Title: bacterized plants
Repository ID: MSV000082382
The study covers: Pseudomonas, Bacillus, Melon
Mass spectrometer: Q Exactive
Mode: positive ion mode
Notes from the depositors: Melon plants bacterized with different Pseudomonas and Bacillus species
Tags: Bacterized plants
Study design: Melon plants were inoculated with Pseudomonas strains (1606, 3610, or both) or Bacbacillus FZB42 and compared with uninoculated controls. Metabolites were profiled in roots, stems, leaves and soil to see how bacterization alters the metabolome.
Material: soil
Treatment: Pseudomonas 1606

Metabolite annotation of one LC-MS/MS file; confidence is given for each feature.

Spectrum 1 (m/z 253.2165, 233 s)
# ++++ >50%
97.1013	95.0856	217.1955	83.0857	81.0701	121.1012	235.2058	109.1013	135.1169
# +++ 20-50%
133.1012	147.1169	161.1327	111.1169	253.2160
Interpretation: Ion formula C16H29O2+; adduct and structure open. Likely class: Fatty Acyls. (p = 1.00).
Fragment ions: 81.0701 = C6H9+; 83.0857 = C6H11+; 95.0856 = C7H11+; 97.1013 = C7H13+; 109.1013 = C8H13+; 111.1169 = C8H15+; 121.1012 = C9H13+; 133.1012 = C10H13+; 135.1169 = C10H15+; 217.1955 = C16H25+ loss of 2 H2O; 235.2058 = C16H27O+ loss of H2O; 253.2160 = C16H29O2+ precursor

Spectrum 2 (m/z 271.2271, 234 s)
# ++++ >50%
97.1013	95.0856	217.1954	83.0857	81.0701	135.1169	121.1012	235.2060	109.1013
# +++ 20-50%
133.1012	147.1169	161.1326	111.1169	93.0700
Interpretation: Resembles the [M+H]+ spectrum of 12-Hydroxy lauric acid (O=C(O)CCCCCCCCCCCO, m/z 217.1798); the precursor differs by +C4H6. That gives C16H30O3 ([M+H]+). The link is tentative.
Fragment ions: 81.0701 = C6H9+; 83.0857 = C6H11+; 93.0700 = C7H9+; 95.0856 = C7H11+; 97.1013 = C7H13+; 109.1013 = C8H13+; 111.1169 = C8H15+; 121.1012 = C9H13+; 133.1012 = C10H13+; 135.1169 = C10H15+; 147.1169 = C11H15+; 217.1954 = C16H25+ loss of 3 H2O; 235.2060 = C16H27O+ loss of 2 H2O

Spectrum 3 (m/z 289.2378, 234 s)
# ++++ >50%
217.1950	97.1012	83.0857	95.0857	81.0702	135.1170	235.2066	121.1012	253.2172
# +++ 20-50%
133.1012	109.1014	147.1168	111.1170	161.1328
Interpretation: C16H33O4+; most likely C16H32O4 as [M+H]+. No structure assigned. (p = 0.97).
Fragment ions: 81.0702 = C6H9+; 83.0857 = C6H11+; 95.0857 = C7H11+; 97.1012 = C7H13+; 109.1014 = C8H13+; 111.1170 = C8H15+; 121.1012 = C9H13+; 133.1012 = C10H13+; 135.1170 = C10H15+; 147.1168 = C11H15+; 217.1950 = C16H25+ loss of H8O4; 235.2066 = C16H27O+ loss of 3 H2O; 253.2172 = C16H29O2+ loss of 2 H2O

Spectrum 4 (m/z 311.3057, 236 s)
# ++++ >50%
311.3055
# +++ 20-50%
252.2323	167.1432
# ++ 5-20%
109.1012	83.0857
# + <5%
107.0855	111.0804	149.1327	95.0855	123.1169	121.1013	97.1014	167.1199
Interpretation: Ion formula C19H39N2O+; adduct and structure open. (p = 0.95).
Fragment ions: 83.0857 = C6H11+; 95.0855 = C7H11+; 107.0855 = C8H11+; 109.1012 = C8H13+; 111.0804 = C7H11O+; 149.1327 = C11H17+; 167.1432 = C11H19O+; 252.2323 = C16H30NO+ loss of C3H9N; 311.3055 = C19H39N2O+ precursor

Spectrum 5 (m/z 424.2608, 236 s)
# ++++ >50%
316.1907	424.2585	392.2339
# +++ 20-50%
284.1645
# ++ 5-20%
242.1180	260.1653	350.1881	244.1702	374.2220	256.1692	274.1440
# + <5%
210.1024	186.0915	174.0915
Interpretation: C25H34N3O3+; most likely C25H33N3O3 as [M+H]+. No structure assigned. (p = 0.85).
Fragment ions: 186.0915 = C12H12NO+; 210.1024 = C13H12N3+; 242.1180 = C15H16NO2+; 244.1702 = C16H22NO+; 256.1692 = C17H22NO+; 260.1653 = C16H22NO2+; 274.1440 = C16H20NO3+; 284.1645 = C18H22NO2+; 316.1907 = C19H26NO3+; 374.2220 = C24H28N3O+ loss of CH6O2; 392.2339 = C24H30N3O2+ loss of CH4O; 424.2585 = C25H34N3O3+ precursor

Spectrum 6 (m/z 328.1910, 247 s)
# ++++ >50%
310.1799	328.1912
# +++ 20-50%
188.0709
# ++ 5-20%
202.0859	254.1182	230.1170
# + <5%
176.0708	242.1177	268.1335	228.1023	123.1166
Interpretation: Ion formula C20H26NO3+; adduct and structure open. Likely class: Quinolines and derivatives. (p = 0.99).
Fragment ions: 176.0708 = C10H10NO2+; 188.0709 = C11H10NO2+; 202.0859 = C12H12NO2+; 230.1170 = C14H16NO2+ loss of C6H10O; 242.1177 = C15H16NO2+ loss of C5H10O; 254.1182 = C16H16NO2+ loss of C4H10O; 310.1799 = C20H24NO2+ loss of H2O; 328.1912 = C20H26NO3+ precursor

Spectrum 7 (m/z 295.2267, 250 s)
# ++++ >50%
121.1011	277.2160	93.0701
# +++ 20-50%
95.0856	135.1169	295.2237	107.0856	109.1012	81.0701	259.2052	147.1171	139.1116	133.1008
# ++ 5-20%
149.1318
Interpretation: Ion formula C18H31O3+; adduct and structure open. (p = 1.00).
Fragment ions: 81.0701 = C6H9+; 93.0701 = C7H9+; 95.0856 = C7H11+; 107.0856 = C8H11+; 109.1012 = C8H13+; 121.1011 = C9H13+; 133.1008 = C10H13+; 135.1169 = C10H15+; 139.1116 = C9H15O+; 147.1171 = C11H15+; 149.1318 = C11H17+; 259.2052 = C18H27O+ loss of 2 H2O; 277.2160 = C18H29O2+ loss of H2O; 295.2237 = C18H31O3+ precursor

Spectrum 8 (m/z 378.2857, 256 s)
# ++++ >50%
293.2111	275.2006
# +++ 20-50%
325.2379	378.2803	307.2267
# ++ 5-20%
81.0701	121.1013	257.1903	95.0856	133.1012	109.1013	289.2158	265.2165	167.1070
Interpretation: C19H40NO6+; most likely C19H36O6 as [M+NH4]+. No structure assigned. Likely class: Fatty Acyls. (p = 0.98).
Fragment ions: 81.0701 = C6H9+; 95.0856 = C7H11+; 109.1013 = C8H13+; 121.1013 = C9H13+; 133.1012 = C10H13+; 167.1070 = C10H15O2+; 265.2165 = C17H29O2+; 275.2006 = C18H27O2+; 289.2158 = C19H29O2+ loss of H11NO4; 293.2111 = C18H29O3+ loss of CH11NO3; 307.2267 = C19H31O3+ loss of H9NO3; 325.2379 = C19H33O4+ loss of 2 H2O + NH3

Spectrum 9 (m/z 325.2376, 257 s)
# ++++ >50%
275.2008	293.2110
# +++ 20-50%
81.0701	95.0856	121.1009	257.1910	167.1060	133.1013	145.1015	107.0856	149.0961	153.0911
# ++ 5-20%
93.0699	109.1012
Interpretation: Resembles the [M+H-H2O]+ spectrum of FA 18:2;O3 (m/z 311.2217); the precursor differs by +CH2. Ion formula C19H33O4+. Suggests one more CH2 (methylated form or homolog). The scaffold is a hypothesis. May be an in-source fragment of 8.
Fragment ions: 81.0701 = C6H9+; 93.0699 = C7H9+; 95.0856 = C7H11+; 107.0856 = C8H11+; 109.1012 = C8H13+; 121.1009 = C9H13+; 133.1013 = C10H13+; 145.1015 = C11H13+; 149.0961 = C10H13O+; 257.1910 = C18H25O+ loss of CH8O3; 275.2008 = C18H27O2+ loss of CH6O2; 293.2110 = C18H29O3+ loss of CH4O

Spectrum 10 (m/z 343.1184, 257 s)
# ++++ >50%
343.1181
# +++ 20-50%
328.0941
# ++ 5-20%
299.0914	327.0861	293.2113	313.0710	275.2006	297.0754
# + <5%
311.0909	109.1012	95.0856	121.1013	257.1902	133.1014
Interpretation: C19H19O6+; most likely C19H18O6 as [M+H]+. No structure assigned. (p = 0.97).
Fragment ions: 95.0856 = C7H11+; 109.1012 = C8H13+; 121.1013 = C9H13+; 133.1014 = C10H13+; 297.0754 = C17H13O5+ loss of C2H6O; 299.0914 = C17H15O5+ loss of C2H4O; 311.0909 = C18H15O5+ loss of CH4O; 313.0710 = C17H13O6+ loss of C2H6; 327.0861 = C18H15O6+ loss of CH4; 328.0941 = C18H16O6+•; 343.1181 = C19H19O6+ precursor

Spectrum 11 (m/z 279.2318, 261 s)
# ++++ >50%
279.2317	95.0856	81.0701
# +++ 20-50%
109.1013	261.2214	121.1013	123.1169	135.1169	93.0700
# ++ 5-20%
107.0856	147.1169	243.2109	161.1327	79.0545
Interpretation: Ion formula C18H31O2+; adduct and structure open. Likely class: Fatty Acyls. (p = 1.00).
Fragment ions: 79.0545 = C6H7+; 81.0701 = C6H9+; 93.0700 = C7H9+; 95.0856 = C7H11+; 107.0856 = C8H11+; 109.1013 = C8H13+; 121.1013 = C9H13+; 123.1169 = C9H15+; 135.1169 = C10H15+; 147.1169 = C11H15+; 161.1327 = C12H17+; 243.2109 = C18H27+ loss of 2 H2O; 261.2214 = C18H29O+ loss of H2O; 279.2317 = C18H31O2+ precursor

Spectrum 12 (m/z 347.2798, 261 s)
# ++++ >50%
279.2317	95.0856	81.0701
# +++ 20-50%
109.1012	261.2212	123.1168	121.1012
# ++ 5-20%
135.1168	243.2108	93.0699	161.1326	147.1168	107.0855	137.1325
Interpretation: C19H39O5+; most likely C19H38O5 as [M+H]+. No structure assigned. Likely class: Fatty Acyls. (p = 1.00).
Possible structures for C19H38O5 [M+H]+ (probability): methyl 9,10,18-trihydroxyoctadecanoate, COC(=O)CCCCCCCC(O)C(O)CCCCCCCCO (4%); 9,18-dihydroxy-10-methoxyoctadecanoic acid, COC(CCCCCCCCO)C(O)CCCCCCCC(=O)O (4%); 10,18-dihydroxy-9-methoxyoctadecanoic acid, COC(CCCCCCCC(=O)O)C(O)CCCCCCCCO (4%); not listed (88%)
Fragment ions: 81.0701 = C6H9+; 93.0699 = C7H9+; 95.0856 = C7H11+; 107.0855 = C8H11+; 109.1012 = C8H13+; 121.1012 = C9H13+; 123.1168 = C9H15+; 135.1168 = C10H15+; 137.1325 = C10H17+; 147.1168 = C11H15+; 161.1326 = C12H17+; 243.2108 = C18H27+; 261.2212 = C18H29O+ loss of CH10O4; 279.2317 = C18H31O2+ loss of CH8O3
